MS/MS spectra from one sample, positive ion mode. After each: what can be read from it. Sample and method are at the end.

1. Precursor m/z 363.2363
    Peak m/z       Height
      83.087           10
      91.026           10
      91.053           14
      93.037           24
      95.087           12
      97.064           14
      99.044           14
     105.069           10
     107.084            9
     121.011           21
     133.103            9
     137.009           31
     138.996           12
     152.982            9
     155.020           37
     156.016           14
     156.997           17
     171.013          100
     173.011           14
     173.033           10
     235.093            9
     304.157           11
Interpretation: Unassigned. It comes off at 155 s.

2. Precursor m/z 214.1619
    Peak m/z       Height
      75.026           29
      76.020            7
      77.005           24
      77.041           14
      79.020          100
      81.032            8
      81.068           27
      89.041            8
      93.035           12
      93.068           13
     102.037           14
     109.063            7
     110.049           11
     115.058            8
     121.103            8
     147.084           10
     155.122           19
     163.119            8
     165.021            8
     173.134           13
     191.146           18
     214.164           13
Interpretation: Unassigned. It comes off at 154 s.

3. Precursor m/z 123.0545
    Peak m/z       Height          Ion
      78.031            8
      80.048           84 C5H6N+ (loss of HNCO)
      81.069            6
      83.048            5 C5H7O+ (loss of CN2)
      96.044           12 C5H6NO+ (loss of HCN)
      97.048            6
     101.947            3
     105.043           10 C6H5N2+ (loss of H2O)
     106.028            3
     123.055          100 C6H7N2O+ precursor
Interpretation: Composition C6H7N2O+; not identified further. Likely class: Pyridines and derivatives. It comes off at 158 s.

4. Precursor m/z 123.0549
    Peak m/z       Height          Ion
      78.033            7 C5H4N+ (loss of CH3NO)
      80.049           74 C5H6N+ (loss of HNCO)
      81.053            2
      96.044           16 C5H6NO+ (loss of HCN)
     105.044            4 C6H5N2+ (loss of H2O)
     106.029            3
     123.055          100 C6H7N2O+ precursor
Interpretation: C6H6N2O, seen as [M+H]+; assigned to Nicotinamide, NC(=O)c1cccnc1. Likely class: Pyridines and derivatives. It comes off at 99 s.
Structure candidates for C6H6N2O [M+H]+, most likely first: 0.91 Nicotinamide, NC(=O)c1cccnc1 | 0.09 something else

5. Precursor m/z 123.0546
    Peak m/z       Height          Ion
      78.033           11 C5H4N+ (loss of CH3NO)
      80.050           60 C5H6N+ (loss of HNCO)
      81.055            4
      96.044           16 C5H6NO+ (loss of HCN)
     106.028           10 C6H4NO+ (loss of NH3)
     106.120            3
     123.054          100 C6H7N2O+ precursor
Interpretation: C6H6N2O, seen as [M+H]+; assigned to Nicotinamide, NC(=O)c1cccnc1. Likely class: Pyridines and derivatives. It comes off at 111 s.
Structure candidates for C6H6N2O [M+H]+, most likely first: 0.90 Nicotinamide, NC(=O)c1cccnc1 | 0.10 something else

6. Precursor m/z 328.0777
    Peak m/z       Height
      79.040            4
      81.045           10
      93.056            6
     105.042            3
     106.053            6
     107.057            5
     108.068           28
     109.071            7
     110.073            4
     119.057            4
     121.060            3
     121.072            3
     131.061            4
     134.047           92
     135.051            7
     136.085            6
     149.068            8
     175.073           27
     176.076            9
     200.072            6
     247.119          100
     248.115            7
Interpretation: No confident match or formula. It comes off at 137 s.

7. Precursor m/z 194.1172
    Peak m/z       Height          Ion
      79.052            2
      81.031            3
      91.050            2
      93.070            2
      96.045            2
     102.024            5
     103.023            3
     105.040            3
     107.048           73 C7H7O+ (loss of C4H9NO)
     109.961            3
     118.043            3
     123.082            4
     125.012            3
     134.964            3
     135.020            4
     135.043          100 C8H7O2+ (loss of C3H9N)
     137.046            4
     147.010            2
     164.991            4
     168.078            3
     187.072            2
     194.117           38 C11H16NO2+ precursor
Interpretation: Composition C11H16NO2+; not identified further. It comes off at 131 s.

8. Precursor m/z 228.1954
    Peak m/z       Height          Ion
      79.053           51      C6H7+
      81.069          100      C6H9+
      83.082           10
      91.052           16      C7H7+
      93.067           16
      95.015            5
      95.052            7
      95.086           65     C7H11+
      96.086            5
     100.076            5   C5H10NO+
     105.047            6
     105.071            6      C8H9+
     107.086           11     C8H11+
     109.099            4     C8H13+
     123.081            6    C8H11O+
     133.100           14 C10H13+ (loss of C3H13NO2)
     147.116            5 C11H15+ (loss of C2H11NO2)
     163.065            4
     175.149           17
     193.157            5 C13H21O+ (loss of H2O + NH3)
     211.168            9 C13H23O2+ (loss of NH3)
     228.199           10
Interpretation: Composition C13H26NO2+; not identified further. It comes off at 157 s.

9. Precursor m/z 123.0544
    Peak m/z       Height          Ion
      78.033           10 C5H4N+ (loss of CH3NO)
      80.050           96 C5H6N+ (loss of HNCO)
      81.055            9
      84.077            3
      96.043           17 C5H6NO+ (loss of HCN)
     106.030            8 C6H4NO+ (loss of NH3)
     123.055          100 C6H7N2O+ precursor
Interpretation: C6H6N2O, seen as [M+H]+; assigned to Nicotinamide, NC(=O)c1cccnc1. It comes off at 88 s.
Structure candidates for C6H6N2O [M+H]+, most likely first: 0.90 Nicotinamide, NC(=O)c1cccnc1 | 0.10 something else

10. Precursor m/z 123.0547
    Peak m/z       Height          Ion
      78.033           13 C5H4N+ (loss of CH3NO)
      80.048           63 C5H6N+ (loss of HNCO)
      81.070            4
      95.086            3
      96.043           17 C5H6NO+ (loss of HCN)
      99.944            3
     105.045            4 C6H5N2+ (loss of H2O)
     105.067            4
     106.026            4
     106.038            3
     123.055          100 C6H7N2O+ precursor
Interpretation: Composition C6H7N2O+; not identified further. It comes off at 157 s.

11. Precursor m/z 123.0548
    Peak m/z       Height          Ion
      78.033           11 C5H4N+ (loss of CH3NO)
      80.049           57 C5H6N+ (loss of HNCO)
      81.055            3
      95.083            3
      96.044           14 C5H6NO+ (loss of HCN)
      97.050            3
     123.055          100 C6H7N2O+ precursor
Interpretation: C6H6N2O, seen as [M+H]+; assigned to Nicotinamide, NC(=O)c1cccnc1. It comes off at 96 s.
Structure candidates for C6H6N2O [M+H]+, most likely first: 0.90 Nicotinamide, NC(=O)c1cccnc1 | 0.10 something else

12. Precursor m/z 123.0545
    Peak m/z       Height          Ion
      78.032           16 C5H4N+ (loss of CH3NO)
      80.049           52 C5H6N+ (loss of HNCO)
      81.056            4
      96.043            5 C5H6NO+ (loss of HCN)
     106.027            6 C6H4NO+ (loss of NH3)
     123.054          100 C6H7N2O+ precursor
Interpretation: C6H6N2O, seen as [M+H]+; assigned to Nicotinamide, NC(=O)c1cccnc1. Likely class: Pyridines and derivatives. It comes off at 89 s.
Structure candidates for C6H6N2O [M+H]+, most likely first: 0.90 Nicotinamide, NC(=O)c1cccnc1 | 0.10 something else

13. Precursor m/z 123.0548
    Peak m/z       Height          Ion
      78.033           11 C5H4N+ (loss of CH3NO)
      80.049           92 C5H6N+ (loss of HNCO)
      81.051            3
      96.045           21 C5H6NO+ (loss of HCN)
     105.043            3
     106.028            3
     123.055          100 C6H7N2O+ precursor
Interpretation: C6H6N2O, seen as [M+H]+; assigned to Nicotinamide, NC(=O)c1cccnc1. Likely class: Pyridines and derivatives. It comes off at 112 s.
Structure candidates for C6H6N2O [M+H]+, most likely first: 0.91 Nicotinamide, NC(=O)c1cccnc1 | 0.09 something else

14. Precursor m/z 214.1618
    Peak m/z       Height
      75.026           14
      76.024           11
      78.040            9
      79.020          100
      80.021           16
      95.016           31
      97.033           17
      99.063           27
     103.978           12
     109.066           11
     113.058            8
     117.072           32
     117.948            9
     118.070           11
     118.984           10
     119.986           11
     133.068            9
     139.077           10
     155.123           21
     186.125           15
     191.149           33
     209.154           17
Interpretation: No confident match or formula. It comes off at 157 s.

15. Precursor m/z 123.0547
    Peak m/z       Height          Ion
      78.033            8 C5H4N+ (loss of CH3NO)
      79.040            3
      80.049           79 C5H6N+ (loss of HNCO)
      96.043           16 C5H6NO+ (loss of HCN)
     105.043            2
     106.027            4 C6H4NO+ (loss of NH3)
     123.055          100 C6H7N2O+ precursor
Interpretation: C6H6N2O, seen as [M+H]+; assigned to Nicotinamide, NC(=O)c1cccnc1. Likely class: Pyridines and derivatives. It comes off at 108 s.
Structure candidates for C6H6N2O [M+H]+, most likely first: 0.90 Nicotinamide, NC(=O)c1cccnc1 | 0.10 something else

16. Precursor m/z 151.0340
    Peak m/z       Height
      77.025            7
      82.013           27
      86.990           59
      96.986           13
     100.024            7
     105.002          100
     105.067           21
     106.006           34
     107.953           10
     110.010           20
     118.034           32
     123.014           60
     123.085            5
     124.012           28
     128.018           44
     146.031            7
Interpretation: Not annotated. It comes off at 129 s.

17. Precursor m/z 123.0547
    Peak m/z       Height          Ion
      78.034            9 C5H4N+ (loss of CH3NO)
      80.049           72 C5H6N+ (loss of HNCO)
      96.043           13 C5H6NO+ (loss of HCN)
     106.028            3 C6H4NO+ (loss of NH3)
     123.054          100 C6H7N2O+ precursor
Interpretation: C6H6N2O, seen as [M+H]+; assigned to Nicotinamide, NC(=O)c1cccnc1. Likely class: Pyridines and derivatives. It comes off at 117 s.
Structure candidates for C6H6N2O [M+H]+, most likely first: 0.90 Nicotinamide, NC(=O)c1cccnc1 | 0.10 something else

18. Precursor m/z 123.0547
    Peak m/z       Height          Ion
      78.034            6 C5H4N+ (loss of CH3NO)
      79.041            2
      80.049           56 C5H6N+ (loss of HNCO)
      96.044           18 C5H6NO+ (loss of HCN)
     105.046            2
     123.054          100 C6H7N2O+ precursor
Interpretation: C6H6N2O, seen as [M+H]+; assigned to Nicotinamide, NC(=O)c1cccnc1. Likely class: Pyridines and derivatives. It comes off at 98 s.
Structure candidates for C6H6N2O [M+H]+, most likely first: 0.90 Nicotinamide, NC(=O)c1cccnc1 | 0.10 something else

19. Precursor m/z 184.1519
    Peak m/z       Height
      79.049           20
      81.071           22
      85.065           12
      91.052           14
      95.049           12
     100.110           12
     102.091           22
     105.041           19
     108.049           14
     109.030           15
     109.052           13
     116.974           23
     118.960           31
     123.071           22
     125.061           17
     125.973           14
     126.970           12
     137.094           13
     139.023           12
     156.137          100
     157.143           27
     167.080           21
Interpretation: Unknown. It comes off at 149 s.

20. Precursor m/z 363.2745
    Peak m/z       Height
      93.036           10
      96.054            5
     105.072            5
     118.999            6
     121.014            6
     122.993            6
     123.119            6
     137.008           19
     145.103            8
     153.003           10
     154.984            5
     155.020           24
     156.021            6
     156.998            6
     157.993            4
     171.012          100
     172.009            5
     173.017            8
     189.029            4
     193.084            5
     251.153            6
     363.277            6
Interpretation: Unassigned. It comes off at 159 s.

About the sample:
Species: Mus musculus
Instrument: maXis
Preparation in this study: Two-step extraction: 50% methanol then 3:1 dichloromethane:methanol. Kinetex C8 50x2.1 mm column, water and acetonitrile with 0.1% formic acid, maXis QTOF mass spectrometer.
Health: uninfected control
Material: heart tissue
Dataset: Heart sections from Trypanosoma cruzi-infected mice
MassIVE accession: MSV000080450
